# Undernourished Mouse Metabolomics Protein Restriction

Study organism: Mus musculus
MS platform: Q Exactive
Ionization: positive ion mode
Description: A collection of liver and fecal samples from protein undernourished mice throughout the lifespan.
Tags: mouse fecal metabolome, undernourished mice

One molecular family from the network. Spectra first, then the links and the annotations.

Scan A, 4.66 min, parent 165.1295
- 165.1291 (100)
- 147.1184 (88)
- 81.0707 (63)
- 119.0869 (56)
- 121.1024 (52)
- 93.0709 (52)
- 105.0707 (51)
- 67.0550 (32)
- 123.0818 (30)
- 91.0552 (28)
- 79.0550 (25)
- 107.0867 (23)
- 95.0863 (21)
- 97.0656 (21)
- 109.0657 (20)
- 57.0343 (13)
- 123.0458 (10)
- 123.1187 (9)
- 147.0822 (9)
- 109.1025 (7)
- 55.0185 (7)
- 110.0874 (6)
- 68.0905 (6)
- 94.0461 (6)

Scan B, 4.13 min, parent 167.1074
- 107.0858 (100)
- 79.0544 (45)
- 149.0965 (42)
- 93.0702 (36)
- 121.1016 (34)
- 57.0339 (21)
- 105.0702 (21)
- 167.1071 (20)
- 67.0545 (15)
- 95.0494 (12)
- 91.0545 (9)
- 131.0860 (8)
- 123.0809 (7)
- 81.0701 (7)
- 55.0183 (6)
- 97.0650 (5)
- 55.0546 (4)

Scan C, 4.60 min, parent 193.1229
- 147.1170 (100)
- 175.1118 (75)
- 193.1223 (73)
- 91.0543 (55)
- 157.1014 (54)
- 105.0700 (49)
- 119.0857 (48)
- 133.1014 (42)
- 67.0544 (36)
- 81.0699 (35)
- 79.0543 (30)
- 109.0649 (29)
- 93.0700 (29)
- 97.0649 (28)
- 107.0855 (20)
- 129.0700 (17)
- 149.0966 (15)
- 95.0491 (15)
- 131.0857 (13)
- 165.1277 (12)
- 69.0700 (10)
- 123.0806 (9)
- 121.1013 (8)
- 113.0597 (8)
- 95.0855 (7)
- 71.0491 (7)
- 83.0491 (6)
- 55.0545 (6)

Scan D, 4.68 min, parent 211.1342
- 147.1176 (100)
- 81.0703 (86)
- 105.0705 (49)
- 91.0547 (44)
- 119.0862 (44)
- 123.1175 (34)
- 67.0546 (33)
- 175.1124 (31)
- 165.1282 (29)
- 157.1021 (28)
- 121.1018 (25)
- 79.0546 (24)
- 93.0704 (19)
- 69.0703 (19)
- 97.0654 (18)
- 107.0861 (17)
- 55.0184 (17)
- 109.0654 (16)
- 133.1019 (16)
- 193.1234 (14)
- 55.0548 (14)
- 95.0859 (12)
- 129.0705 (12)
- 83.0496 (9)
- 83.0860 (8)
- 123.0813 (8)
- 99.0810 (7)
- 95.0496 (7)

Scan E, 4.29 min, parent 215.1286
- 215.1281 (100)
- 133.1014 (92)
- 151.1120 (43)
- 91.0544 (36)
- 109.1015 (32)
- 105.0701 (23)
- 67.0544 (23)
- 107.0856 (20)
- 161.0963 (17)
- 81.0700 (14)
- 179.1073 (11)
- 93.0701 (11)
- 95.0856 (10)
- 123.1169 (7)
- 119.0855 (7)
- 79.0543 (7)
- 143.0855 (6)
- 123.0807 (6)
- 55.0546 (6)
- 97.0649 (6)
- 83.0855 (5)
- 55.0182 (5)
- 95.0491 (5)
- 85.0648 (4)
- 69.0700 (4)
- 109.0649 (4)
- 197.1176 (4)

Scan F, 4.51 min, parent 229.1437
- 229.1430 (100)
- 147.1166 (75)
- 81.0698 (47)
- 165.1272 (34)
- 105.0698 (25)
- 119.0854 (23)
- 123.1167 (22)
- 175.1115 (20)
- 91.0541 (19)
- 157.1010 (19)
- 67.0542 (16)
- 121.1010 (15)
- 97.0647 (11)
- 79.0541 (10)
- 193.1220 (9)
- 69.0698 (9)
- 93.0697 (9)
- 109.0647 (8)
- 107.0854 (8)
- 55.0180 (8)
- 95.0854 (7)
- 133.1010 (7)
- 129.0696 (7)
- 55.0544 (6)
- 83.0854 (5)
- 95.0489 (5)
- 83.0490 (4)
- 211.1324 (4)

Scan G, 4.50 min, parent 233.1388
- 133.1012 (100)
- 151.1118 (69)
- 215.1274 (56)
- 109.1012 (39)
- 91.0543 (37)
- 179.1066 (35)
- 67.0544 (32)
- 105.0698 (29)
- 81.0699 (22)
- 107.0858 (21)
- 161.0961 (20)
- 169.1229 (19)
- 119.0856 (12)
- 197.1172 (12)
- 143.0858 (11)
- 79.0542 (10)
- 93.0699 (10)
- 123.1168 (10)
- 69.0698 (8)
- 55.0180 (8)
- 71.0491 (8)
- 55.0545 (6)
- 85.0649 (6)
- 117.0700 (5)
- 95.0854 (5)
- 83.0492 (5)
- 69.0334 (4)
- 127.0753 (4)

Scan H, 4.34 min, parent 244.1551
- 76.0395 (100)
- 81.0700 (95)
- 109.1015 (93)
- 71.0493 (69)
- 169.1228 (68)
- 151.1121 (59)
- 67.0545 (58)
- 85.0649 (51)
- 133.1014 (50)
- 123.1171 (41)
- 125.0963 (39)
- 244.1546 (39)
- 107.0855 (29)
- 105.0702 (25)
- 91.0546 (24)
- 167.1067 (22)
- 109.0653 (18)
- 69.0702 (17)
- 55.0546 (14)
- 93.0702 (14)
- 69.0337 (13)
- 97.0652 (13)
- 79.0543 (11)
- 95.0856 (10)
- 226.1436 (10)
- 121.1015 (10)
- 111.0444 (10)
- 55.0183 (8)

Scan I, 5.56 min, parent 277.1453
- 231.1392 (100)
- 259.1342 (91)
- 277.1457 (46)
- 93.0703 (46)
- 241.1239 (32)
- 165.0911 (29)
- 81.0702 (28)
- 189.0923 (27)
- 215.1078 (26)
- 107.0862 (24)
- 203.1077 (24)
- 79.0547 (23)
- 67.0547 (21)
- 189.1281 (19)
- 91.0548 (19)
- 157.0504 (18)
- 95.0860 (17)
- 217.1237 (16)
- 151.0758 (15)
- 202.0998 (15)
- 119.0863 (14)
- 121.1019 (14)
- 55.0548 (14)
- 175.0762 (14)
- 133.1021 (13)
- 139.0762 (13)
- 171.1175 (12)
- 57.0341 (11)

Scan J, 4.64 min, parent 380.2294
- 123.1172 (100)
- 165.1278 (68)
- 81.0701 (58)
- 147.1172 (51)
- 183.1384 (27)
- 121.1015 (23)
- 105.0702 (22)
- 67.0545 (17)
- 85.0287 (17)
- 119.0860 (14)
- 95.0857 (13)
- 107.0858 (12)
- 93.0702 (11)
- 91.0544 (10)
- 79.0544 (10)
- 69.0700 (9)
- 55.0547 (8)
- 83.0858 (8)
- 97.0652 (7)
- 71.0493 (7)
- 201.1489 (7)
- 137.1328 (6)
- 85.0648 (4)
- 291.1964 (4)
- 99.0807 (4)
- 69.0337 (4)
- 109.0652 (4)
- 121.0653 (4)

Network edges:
D to F: +18.0095, +H2O
E to F: +14.0151, +CH2
F to J: +151.0857, +C5H13NO4
C to D: +18.0114, +H2O
A to D: +46.0047, +CH2O2
D to I: +66.0110, +C4H2O
E to G: +18.0102, +H2O
E to H: +29.0265, +CH3N
B to C: +26.0154, +C2H2

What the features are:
F: Lipid FA 12:2;O2 (C12H20O4, [M+H]+), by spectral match. (fatty acid)
D: The ion is C12H19O3+. Possibly formed in the source.
E: Level 3: C11H18O4 | [M+H]+ | 2-Undecenedioic acid or isomer | C(=CCCCCCCCC(=O)O)C(=O)O. (Lipids and lipid-like molecules / Fatty Acyls)
J: C17H34NO8+; most likely C17H30O8 as [M+NH4]+. No structure assigned.
C: The ion is C12H17O2+. Possibly formed in the source.
A: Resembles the [M+H]+ spectrum of Perillaldehyde (C=C(C)C1CC=C(C=O)CC1, m/z 151.1117); the precursor differs by +CH2. Likely C11H16O, observed as [M+H]+. Likely change: one more CH2 (methylated form or homolog). The link is tentative.
I: The ion is C16H21O4+.
G: Level 3: related to the [M+H]+ ion of Hydroxysebacic acid, O=C(O)CCCCCCC(O)CC(=O)O, with +CH2 (+14.0157 Da). Formula C11H20O5, [M+H]+. The formula is firmer than the structure.
H: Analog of FA 11:1 amide of glycine; mass difference +1.9793, +O -CH2. That gives C12H21NO4 ([M+H]+). The scaffold is a hypothesis.
B: The ion is C10H15O2+.
